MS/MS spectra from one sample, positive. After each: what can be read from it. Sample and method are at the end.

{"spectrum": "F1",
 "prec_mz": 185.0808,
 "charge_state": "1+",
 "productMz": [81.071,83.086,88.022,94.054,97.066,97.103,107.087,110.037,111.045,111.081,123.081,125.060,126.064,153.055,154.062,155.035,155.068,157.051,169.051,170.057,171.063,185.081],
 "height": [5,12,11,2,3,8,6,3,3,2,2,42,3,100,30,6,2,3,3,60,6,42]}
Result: C9H13O4+; most likely C9H12O4 as [M+H]+. No structure assigned. Likely class: Phenols. Retention time: 3 s.
Annotated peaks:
83.086 C6H11+
125.060 C7H9O2+ loss of C2H4O2
153.055 C8H9O3+ loss of CH4O
154.062 C8H10O3+•
170.057 C8H10O4+•
185.081 C9H13O4+ (precursor)

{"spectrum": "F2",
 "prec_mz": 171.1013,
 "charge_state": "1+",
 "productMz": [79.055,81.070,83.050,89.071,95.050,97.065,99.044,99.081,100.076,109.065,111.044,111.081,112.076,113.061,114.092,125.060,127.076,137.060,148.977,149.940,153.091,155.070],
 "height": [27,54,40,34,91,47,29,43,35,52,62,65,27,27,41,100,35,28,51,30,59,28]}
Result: C9H15O3+; most likely C9H14O3 as [M+H]+. No structure assigned. Retention time: 37 s.
Annotated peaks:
79.055 C6H7+ loss of C3H8O3
81.070 C6H9+ loss of C3H6O3
83.050 C5H7O+ loss of C4H8O2
95.050 C6H7O+ loss of C3H8O2
97.065 C6H9O+ loss of C3H6O2
99.044 C5H7O2+ loss of C4H8O
99.081 C6H11O+ loss of C3H4O2
109.065 C7H9O+ loss of C2H6O2
111.044 C6H7O2+ loss of C3H8O
111.081 C7H11O+ loss of C2H4O2
125.060 C7H9O2+ loss of C2H6O
127.076 C7H11O2+ loss of C2H4O
137.060 C8H9O2+ loss of CH6O
153.091 C9H13O2+ loss of H2O
155.070 C8H11O3+ loss of CH4

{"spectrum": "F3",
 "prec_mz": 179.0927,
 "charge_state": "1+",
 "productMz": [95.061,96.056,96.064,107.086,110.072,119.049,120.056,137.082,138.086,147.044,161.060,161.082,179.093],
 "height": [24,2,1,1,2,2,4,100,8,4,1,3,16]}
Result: The ion is C8H11N4O+. Retention time: 3 s.
Annotated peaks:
95.061 C5H7N2+ loss of C3H4N2O
120.056 C6H6N3+ loss of C2H5NO
137.082 C6H9N4+ loss of C2H2O
179.093 C8H11N4O+ (precursor)

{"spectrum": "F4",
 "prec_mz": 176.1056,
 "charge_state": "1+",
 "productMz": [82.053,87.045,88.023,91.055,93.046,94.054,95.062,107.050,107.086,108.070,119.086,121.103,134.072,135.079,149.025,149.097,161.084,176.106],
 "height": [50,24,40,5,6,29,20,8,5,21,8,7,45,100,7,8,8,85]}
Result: Not annotated. Retention time: 9 s.

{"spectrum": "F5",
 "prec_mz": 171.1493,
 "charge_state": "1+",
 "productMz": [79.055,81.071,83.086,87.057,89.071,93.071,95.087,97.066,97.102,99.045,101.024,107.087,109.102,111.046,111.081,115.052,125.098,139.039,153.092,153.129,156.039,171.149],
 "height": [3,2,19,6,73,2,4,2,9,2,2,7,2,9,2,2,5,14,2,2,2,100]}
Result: C9H19N2O+; most likely C9H18N2O as [M+H]+. No structure assigned. Retention time: 3 s.
Ranked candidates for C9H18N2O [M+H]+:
3-Cyclohexyl-1,1-dimethylurea, CN(C)C(=O)NC1CCCCC1 0.25
1-Cyclohexyl-3-ethylurea, CCNC(=O)NC1CCCCC1 0.05
other 0.70
Annotated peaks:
83.086 C6H11+ loss of C3H8N2O
89.071 C3H9N2O+ loss of C6H10
95.087 C7H11+ loss of C2H8N2O
97.102 C7H13+ loss of C2H6N2O
171.149 C9H19N2O+ (precursor)

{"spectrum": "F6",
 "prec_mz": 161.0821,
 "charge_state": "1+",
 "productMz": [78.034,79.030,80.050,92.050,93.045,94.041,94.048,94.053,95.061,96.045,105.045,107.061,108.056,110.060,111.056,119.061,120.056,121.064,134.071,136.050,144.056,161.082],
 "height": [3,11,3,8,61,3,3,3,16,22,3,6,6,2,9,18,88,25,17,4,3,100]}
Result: The ion is C8H9N4+. Retention time: 8 s.
Annotated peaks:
79.030 C4H3N2+ loss of C4H6N2
92.050 C6H6N+ loss of C2H3N3
93.045 C5H5N2+ loss of C3H4N2
95.061 C5H7N2+ loss of C3H2N2
107.061 C6H7N2+ loss of C2H2N2
108.056 C5H6N3+ loss of C3H3N
119.061 C7H7N2+ loss of CH2N2
120.056 C6H6N3+ loss of C2H3N
121.064 C6H7N3+•
134.071 C7H8N3+ loss of HCN
161.082 C8H9N4+ (precursor)

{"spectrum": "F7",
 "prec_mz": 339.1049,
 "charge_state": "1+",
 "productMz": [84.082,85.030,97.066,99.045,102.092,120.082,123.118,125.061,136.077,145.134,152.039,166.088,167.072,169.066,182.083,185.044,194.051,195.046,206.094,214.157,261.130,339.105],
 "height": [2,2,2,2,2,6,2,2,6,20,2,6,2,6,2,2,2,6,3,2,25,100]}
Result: Unassigned. Retention time: 37 s.

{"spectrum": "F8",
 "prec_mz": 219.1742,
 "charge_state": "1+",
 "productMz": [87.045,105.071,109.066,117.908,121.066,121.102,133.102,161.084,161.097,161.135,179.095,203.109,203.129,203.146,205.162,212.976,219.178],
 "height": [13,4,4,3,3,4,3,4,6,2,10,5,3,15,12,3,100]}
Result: Not annotated. Retention time: 4 s.

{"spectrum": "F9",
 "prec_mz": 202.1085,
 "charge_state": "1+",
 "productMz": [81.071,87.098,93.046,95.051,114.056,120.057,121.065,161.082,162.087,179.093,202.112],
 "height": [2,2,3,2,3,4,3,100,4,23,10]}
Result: The ion is C10H12N5+. Retention time: 4 s.
Annotated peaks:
161.082 C8H9N4+ loss of C2H3N

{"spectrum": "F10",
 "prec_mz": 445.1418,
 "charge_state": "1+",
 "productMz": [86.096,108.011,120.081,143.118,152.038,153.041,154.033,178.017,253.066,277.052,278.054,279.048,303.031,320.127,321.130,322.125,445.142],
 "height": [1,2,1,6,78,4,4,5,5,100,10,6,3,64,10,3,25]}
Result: No annotation. Retention time: 37 s.

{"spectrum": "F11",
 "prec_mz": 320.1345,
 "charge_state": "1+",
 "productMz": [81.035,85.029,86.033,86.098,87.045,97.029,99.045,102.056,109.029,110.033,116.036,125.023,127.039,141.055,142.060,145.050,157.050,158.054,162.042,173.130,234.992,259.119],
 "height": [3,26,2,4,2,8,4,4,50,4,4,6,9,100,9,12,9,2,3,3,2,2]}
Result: C13H22NO8+; most likely C13H18O8 as [M+NH4]+. No structure assigned. Retention time: 35 s.
Ranked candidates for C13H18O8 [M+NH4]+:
Methoxybenzenediol + O-Hex, COc1cc(O)ccc1OC1OC(CO)C(O)C(O)C1O 0.26
COc1cc(O)cc(OC2OC(CO)C(O)C(O)C2O)c1 0.13
Tachioside, COc1cc(OC2OC(CO)C(O)C(O)C2O)ccc1O 0.12
COc1ccc(O)c(OC2OC(CO)C(O)C(O)C2O)c1 0.07
COc1c(O)cccc1OC1OC(CO)C(O)C(O)C1O 0.06
other 0.36
Annotated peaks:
85.029 C4H5O2+
97.029 C5H5O2+
109.029 C6H5O2+
125.023 C6H5O3+
127.039 C6H7O3+
141.055 C7H9O3+
145.050 C6H9O4+
157.050 C7H9O4+

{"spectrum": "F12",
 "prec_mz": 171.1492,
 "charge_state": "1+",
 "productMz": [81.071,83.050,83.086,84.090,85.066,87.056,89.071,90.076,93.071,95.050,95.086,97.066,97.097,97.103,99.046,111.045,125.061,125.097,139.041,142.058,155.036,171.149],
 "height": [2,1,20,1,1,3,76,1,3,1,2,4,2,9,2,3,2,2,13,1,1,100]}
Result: C9H19N2O+; most likely C9H18N2O as [M+H]+. No structure assigned. Retention time: 24 s.
Ranked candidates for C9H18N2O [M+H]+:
3-Cyclohexyl-1,1-dimethylurea, CN(C)C(=O)NC1CCCCC1 0.25
1-Cyclohexyl-3-ethylurea, CCNC(=O)NC1CCCCC1 0.05
other 0.70
Annotated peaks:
83.086 C6H11+ loss of C3H8N2O
89.071 C3H9N2O+ loss of C6H10
97.066 C6H9O+ loss of C3H10N2
171.149 C9H19N2O+ (precursor)

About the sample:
Listed for the study as a whole: Homo sapiens, environmental samples
Mass spectrometer: Orbitrap (Q-Exactive)
Preparation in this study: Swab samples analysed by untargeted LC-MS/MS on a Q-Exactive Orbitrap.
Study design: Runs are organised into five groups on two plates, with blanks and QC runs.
Material: swab
